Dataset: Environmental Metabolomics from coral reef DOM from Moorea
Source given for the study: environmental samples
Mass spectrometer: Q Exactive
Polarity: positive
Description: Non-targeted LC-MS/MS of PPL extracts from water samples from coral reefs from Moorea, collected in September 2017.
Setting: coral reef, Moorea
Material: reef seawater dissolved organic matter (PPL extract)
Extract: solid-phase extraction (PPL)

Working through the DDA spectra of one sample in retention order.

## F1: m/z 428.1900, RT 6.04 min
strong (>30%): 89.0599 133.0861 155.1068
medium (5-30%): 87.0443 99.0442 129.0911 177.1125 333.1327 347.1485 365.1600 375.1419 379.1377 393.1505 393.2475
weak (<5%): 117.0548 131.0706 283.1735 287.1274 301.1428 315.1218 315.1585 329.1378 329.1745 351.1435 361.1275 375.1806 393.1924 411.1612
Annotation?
Fragment formulas: 177.1125 C8H17O4+, 155.1068 C9H15O2+, 133.0861 C6H13O3+, 99.0442 C5H7O2+, 89.0599 C4H9O2+, 87.0443 C4H7O2+. Likely formula C20H26O9 ([M+NH4]+, ion C20H30NO9+).

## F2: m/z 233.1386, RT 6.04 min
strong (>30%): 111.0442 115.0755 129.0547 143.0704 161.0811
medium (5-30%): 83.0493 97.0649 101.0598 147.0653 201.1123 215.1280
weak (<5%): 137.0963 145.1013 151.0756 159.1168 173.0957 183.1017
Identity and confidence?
Fragments: 161.0811 C7H13O4+, 129.0547 C6H9O3+, 115.0755 C6H11O2+, 111.0442 C6H7O2+. Likely formula C11H20O5 ([M+H]+, ion C11H21O5+).
Chance of each structure for C11H20O5 [M+H]+: 0.24 6-O-(4-hydroxybutyl) 1-O-methyl hexanedioate, COC(=O)CCCCC(=O)OCCCCO | 0.16 7-(4-hydroxybutoxy)-7-oxoheptanoic acid, O=C(O)CCCCCC(=O)OCCCCO | 0.03 neopentyl glycol adipate, CC(C)(CO)COC(=O)CCCCC(=O)O | 0.57 none of these

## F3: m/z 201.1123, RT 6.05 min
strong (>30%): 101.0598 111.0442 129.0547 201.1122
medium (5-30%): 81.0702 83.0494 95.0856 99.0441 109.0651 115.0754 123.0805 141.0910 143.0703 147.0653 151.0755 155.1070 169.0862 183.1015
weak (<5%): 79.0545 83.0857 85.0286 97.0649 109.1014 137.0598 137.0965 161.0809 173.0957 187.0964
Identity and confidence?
Main product ions: 147.0653 C6H11O4+, 129.0547 C6H9O3+, 111.0442 C6H7O2+, 101.0598 C5H9O2+, 95.0856 C7H11+, 83.0494 C5H7O+. Ion formula C10H17O4+; adduct and structure open. May be an in-source fragment.

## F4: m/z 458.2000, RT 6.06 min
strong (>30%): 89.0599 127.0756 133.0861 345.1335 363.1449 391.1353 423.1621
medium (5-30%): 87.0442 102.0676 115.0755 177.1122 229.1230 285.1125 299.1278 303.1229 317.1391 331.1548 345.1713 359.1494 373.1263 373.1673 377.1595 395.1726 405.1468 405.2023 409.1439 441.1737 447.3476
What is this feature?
Fragments: 127.0756 C7H11O2+, 89.0599 C4H9O2+. Likely formula C21H28O10 ([M+NH4]+, ion C21H32NO10+).

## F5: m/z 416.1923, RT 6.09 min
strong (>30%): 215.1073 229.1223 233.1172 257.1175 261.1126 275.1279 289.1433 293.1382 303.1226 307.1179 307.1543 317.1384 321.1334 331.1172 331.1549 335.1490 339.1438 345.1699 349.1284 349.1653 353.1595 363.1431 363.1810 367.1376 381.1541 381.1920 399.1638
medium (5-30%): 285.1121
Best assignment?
Peaks explained: 381.1541 C19H25O8+, 321.1334 C17H21O6+. Likely formula C19H26O9 ([M+NH4]+, ion C19H30NO9+).

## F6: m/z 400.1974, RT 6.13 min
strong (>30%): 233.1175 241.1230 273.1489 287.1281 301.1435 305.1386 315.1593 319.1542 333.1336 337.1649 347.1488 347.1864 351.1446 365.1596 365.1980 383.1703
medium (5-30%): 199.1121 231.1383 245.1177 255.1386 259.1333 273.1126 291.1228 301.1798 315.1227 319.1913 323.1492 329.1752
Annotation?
Fragments: 365.1596 C19H25O7+, 347.1488 C19H23O6+, 233.1175 C14H17O3+. Likely formula C19H26O8 ([M+NH4]+, ion C19H30NO8+).

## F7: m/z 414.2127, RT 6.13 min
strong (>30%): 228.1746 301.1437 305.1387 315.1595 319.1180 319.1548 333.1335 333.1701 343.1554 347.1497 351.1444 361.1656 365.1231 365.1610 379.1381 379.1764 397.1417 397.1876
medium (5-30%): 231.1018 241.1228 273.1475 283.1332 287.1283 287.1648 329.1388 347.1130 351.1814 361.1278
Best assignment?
Peaks explained: 379.1764 C20H27O7+, 361.1656 C20H25O6+, 333.1701 C19H25O5+, 301.1437 C18H21O4+. Ion formula C20H32NO8+; adduct and structure open.

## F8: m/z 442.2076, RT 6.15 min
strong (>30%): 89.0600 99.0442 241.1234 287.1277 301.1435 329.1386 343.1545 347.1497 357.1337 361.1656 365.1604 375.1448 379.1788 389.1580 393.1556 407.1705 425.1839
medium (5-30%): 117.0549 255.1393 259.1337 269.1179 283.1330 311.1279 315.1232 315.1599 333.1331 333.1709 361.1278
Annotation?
Assigned ions: 407.1705 C21H27O8+, 393.1556 C20H25O8+, 375.1448 C20H23O7+, 361.1656 C20H25O6+, 347.1497 C19H23O6+, 99.0442 C5H7O2+. Likely formula C21H28O9 ([M+NH4]+, ion C21H32NO9+).

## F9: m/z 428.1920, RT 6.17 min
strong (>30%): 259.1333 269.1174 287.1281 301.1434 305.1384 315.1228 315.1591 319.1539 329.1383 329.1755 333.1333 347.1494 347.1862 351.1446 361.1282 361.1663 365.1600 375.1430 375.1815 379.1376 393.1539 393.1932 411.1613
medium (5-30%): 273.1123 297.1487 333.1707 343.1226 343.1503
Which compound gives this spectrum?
Assigned ions: 393.1539 C20H25O8+, 365.1600 C19H25O7+, 347.1494 C19H23O6+, 333.1333 C18H21O6+. Likely formula C20H26O9 ([M+NH4]+, ion C20H30NO9+).

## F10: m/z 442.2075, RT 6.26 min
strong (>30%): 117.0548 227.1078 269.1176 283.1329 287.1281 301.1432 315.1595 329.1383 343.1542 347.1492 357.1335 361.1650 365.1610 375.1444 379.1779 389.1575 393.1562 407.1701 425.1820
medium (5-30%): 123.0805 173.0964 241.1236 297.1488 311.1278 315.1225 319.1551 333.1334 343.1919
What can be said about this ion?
Fragment formulas: 407.1701 C21H27O8+, 117.0548 C5H9O3+. Likely formula C21H28O9 ([M+NH4]+, ion C21H32NO9+).

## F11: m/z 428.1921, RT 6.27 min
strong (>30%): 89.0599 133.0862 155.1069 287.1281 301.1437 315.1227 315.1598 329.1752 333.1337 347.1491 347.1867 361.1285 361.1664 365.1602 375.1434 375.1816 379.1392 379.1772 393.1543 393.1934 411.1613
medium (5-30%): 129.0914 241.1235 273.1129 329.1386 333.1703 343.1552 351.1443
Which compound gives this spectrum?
Likely formula C20H26O9 ([M+NH4]+, ion C20H30NO9+).

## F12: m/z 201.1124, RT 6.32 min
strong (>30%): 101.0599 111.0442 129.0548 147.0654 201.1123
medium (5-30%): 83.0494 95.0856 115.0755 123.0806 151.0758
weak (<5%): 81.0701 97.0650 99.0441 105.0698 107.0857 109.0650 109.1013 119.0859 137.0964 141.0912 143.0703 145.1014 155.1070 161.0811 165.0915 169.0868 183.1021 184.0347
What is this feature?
Assigned ions: 111.0442 C6H7O2+, 101.0599 C5H9O2+. Ion formula C10H17O4+; adduct and structure open.

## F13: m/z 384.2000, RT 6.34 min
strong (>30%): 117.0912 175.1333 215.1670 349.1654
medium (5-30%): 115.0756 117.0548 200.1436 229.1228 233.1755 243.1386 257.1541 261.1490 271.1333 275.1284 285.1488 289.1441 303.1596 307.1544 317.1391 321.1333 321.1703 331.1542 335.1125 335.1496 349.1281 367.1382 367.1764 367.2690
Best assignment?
Peaks explained: 367.1764 C19H27O7+, 349.1654 C19H25O6+, 331.1542 C19H23O5+, 303.1596 C18H23O4+, 175.1333 C9H19O3+, 117.0912 C6H13O2+. Ion formula C19H30NO7+; adduct and structure open.

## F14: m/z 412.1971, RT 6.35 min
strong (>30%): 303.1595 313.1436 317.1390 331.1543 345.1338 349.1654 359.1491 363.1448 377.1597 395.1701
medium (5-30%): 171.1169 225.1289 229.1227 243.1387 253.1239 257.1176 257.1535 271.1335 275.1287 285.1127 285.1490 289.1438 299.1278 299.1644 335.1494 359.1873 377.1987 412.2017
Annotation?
Fragment formulas: 395.1701 C20H27O8+, 377.1597 C20H25O7+, 359.1491 C20H23O6+, 349.1654 C19H25O6+, 331.1543 C19H23O5+, 317.1390 C18H21O5+. Likely formula C20H26O8 ([M+NH4]+, ion C20H30NO8+).

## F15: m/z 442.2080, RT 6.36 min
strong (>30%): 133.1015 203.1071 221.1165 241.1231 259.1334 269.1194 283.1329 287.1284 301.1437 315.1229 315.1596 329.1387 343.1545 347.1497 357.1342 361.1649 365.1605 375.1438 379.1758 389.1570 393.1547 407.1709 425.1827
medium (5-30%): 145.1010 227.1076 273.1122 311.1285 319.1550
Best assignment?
Fragment formulas: 407.1709 C21H27O8+, 393.1547 C20H25O8+, 347.1497 C19H23O6+. Likely formula C21H28O9 ([M+NH4]+, ion C21H32NO9+).

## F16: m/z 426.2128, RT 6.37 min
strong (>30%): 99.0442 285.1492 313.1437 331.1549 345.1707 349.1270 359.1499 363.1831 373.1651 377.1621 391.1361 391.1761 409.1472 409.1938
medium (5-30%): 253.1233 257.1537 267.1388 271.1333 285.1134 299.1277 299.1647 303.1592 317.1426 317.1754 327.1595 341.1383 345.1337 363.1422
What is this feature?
Peaks explained: 391.1761 C21H27O7+, 373.1651 C21H25O6+, 345.1707 C20H25O5+, 331.1549 C19H23O5+. Likely formula C21H28O8 ([M+NH4]+, ion C21H32NO8+).

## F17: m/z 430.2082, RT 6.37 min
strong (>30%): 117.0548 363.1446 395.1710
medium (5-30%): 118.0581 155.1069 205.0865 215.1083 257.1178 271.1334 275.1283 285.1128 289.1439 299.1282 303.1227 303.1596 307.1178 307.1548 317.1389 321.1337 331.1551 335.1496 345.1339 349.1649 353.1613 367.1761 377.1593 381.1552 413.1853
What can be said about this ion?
Assigned ions: 395.1710 C20H27O8+, 117.0548 C5H9O3+. Likely formula C20H28O9 ([M+NH4]+, ion C20H32NO9+).

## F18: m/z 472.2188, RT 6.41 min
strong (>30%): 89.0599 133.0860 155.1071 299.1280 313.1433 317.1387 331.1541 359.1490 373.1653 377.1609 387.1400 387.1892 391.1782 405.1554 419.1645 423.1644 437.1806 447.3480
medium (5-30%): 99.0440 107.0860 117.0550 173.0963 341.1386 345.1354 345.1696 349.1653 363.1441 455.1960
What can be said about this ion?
Main product ions: 437.1806 C22H29O9+, 155.1071 C9H15O2+, 133.0860 C6H13O3+, 89.0599 C4H9O2+. Ion formula C22H34NO10+; adduct and structure open.

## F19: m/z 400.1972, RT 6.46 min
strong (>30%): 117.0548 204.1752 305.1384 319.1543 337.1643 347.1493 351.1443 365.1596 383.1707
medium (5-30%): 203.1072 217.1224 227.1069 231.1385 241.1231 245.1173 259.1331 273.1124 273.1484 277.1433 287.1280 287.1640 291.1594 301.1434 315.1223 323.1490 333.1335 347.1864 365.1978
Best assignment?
Assigned ions: 365.1596 C19H25O7+, 204.1752 C14H22N+. Ion formula C19H30NO8+; adduct and structure open.

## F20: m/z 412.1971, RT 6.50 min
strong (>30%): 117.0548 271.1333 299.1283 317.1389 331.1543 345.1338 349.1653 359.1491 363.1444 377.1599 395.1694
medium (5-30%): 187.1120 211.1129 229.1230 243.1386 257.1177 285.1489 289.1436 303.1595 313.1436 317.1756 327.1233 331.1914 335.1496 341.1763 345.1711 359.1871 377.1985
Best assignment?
Fragments: 395.1694 C20H27O8+, 377.1599 C20H25O7+, 349.1653 C19H25O6+, 331.1543 C19H23O5+. Likely formula C20H26O8 ([M+NH4]+, ion C20H30NO8+).

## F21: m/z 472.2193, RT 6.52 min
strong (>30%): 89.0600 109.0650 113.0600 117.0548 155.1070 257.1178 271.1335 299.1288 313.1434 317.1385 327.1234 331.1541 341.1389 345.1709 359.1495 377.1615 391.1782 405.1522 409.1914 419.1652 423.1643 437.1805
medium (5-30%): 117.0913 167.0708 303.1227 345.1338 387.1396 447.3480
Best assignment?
Main product ions: 437.1805 C22H29O9+, 377.1615 C20H25O7+, 359.1495 C20H23O6+, 155.1070 C9H15O2+, 117.0548 C5H9O3+, 113.0600 C6H9O2+. Likely formula C22H30O10 ([M+NH4]+, ion C22H34NO10+).

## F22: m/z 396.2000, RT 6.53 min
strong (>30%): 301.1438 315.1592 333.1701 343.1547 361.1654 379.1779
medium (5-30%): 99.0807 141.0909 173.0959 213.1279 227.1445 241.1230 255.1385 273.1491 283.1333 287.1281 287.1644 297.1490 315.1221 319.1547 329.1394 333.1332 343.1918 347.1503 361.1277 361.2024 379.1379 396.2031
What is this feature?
Fragments: 361.1654 C20H25O6+, 315.1592 C19H23O4+. Likely formula C20H26O7 ([M+NH4]+, ion C20H30NO7+).
